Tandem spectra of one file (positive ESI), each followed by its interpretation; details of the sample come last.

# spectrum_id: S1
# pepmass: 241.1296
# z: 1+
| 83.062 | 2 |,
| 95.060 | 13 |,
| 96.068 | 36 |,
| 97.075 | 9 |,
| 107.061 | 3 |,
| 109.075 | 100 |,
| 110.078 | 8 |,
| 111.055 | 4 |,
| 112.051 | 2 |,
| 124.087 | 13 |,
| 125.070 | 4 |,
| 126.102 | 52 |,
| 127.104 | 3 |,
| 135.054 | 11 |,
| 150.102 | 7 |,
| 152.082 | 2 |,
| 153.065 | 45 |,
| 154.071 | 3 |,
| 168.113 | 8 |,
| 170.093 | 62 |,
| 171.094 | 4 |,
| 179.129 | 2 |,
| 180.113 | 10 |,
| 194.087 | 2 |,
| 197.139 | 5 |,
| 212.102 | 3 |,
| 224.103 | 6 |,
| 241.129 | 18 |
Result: Neutral formula C10H16N4O3 ([M+H]+); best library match Anserine, SMILES Cn1cncc1CC(NC(=O)CCN)C(=O)O. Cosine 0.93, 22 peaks. Retention 0.2 min.

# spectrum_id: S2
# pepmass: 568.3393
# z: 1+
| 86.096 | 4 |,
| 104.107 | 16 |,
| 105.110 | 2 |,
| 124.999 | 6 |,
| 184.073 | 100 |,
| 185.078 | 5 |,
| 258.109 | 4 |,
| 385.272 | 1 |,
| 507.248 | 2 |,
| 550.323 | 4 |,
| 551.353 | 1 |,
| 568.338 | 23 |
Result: Fragments are those of a lysophosphatidylcholine. Mass fits LPC 22:6, C30H50NO7P, as [M+H]+. Retention 6.8 min.

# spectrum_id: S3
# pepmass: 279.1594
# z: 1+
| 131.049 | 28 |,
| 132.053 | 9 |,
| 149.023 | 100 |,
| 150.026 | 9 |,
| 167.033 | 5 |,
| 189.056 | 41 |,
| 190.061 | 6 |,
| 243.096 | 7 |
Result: Likely formula C16H22O4 ([M+H]+, ion C16H23O4+). Retention 7.5 min.
Ranked candidates for C16H22O4 [M+H]+: 0.28 Octyl hydrogen phthalate, CCCCCCCCOC(=O)c1ccccc1C(=O)O | 0.04 Diisobutyl phthalate, CC(C)COC(=O)c1ccccc1C(=O)OCC(C)C | 0.68 none of these

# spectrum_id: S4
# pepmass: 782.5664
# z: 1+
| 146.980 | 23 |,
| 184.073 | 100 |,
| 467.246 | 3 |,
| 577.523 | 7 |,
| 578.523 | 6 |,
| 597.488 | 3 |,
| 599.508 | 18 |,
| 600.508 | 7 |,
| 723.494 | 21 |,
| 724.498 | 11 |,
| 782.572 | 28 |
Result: Composition C42H82NNaO8P+; not identified further. Retention 8.8 min.

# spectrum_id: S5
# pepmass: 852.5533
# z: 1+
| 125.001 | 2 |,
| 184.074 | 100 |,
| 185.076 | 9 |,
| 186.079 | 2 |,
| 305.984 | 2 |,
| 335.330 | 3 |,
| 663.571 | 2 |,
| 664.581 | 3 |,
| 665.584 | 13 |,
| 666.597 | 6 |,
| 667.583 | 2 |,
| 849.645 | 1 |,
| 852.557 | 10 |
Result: Level 3: PC 42:11 | C50H78NO8P | [M+H]+. Sum composition; the individual chains are not resolved. Retention 10.0 min.

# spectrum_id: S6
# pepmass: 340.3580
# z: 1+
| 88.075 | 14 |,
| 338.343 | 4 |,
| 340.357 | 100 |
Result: Likely formula C22H45NO ([M+H]+, ion C22H46NO+). Retention 10.0 min.
Ranked candidates for C22H45NO [M+H]+: 0.15 4-octadecylmorpholine, CCCCCCCCCCCCCCCCCCN1CCOCC1 | 0.04 N-octadecylbutanamide, CCCCCCCCCCCCCCCCCCNC(=O)CCC | 0.81 none of these

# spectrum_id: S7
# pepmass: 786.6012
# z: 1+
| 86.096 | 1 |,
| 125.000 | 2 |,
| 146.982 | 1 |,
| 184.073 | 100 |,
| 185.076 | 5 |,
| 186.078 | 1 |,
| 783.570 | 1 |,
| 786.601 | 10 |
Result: Lipid: PC 36:2 (C44H84NO8P, [M+H]+). Retention 10.1 min.

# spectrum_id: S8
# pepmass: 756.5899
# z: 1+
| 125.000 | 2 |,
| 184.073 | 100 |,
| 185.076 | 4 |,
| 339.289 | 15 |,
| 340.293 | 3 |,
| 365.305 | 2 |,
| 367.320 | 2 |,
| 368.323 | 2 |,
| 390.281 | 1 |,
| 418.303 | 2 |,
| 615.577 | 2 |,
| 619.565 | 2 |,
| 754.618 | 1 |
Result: Composition C43H83NO7P+; not identified further. Likely class: Glycerophospholipids. Retention 10.2 min.

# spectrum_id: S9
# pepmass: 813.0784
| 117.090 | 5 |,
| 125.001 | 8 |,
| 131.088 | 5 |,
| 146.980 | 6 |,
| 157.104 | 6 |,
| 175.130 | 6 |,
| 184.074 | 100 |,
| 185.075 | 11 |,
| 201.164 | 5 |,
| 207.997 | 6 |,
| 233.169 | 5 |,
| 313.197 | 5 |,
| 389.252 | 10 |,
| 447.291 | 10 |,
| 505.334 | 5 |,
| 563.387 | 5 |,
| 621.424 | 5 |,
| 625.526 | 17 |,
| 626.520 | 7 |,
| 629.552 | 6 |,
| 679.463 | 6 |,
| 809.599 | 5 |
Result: Unknown. Retention 10.3 min.

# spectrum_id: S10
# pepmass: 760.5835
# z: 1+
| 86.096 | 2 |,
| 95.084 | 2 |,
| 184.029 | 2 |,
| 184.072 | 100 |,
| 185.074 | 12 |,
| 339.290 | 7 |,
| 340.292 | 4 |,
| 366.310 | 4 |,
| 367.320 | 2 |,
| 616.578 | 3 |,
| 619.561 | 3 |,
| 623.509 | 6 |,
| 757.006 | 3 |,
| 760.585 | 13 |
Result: [M+H]+ of PC 34:1, C42H82NO8P (rule-based lipid annotation). Sum composition; the individual chains are not resolved. Retention 10.7 min.

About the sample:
MS platform: maXis
This injection: method: C18 RP-UHPLC, positive polarity, maXis Impact; run type: blank
Data set: GFOP - Food - Plate9 complex
Tags: Global FoodOmics, GFOP, food, complex, metabolome, microbiome
Accession: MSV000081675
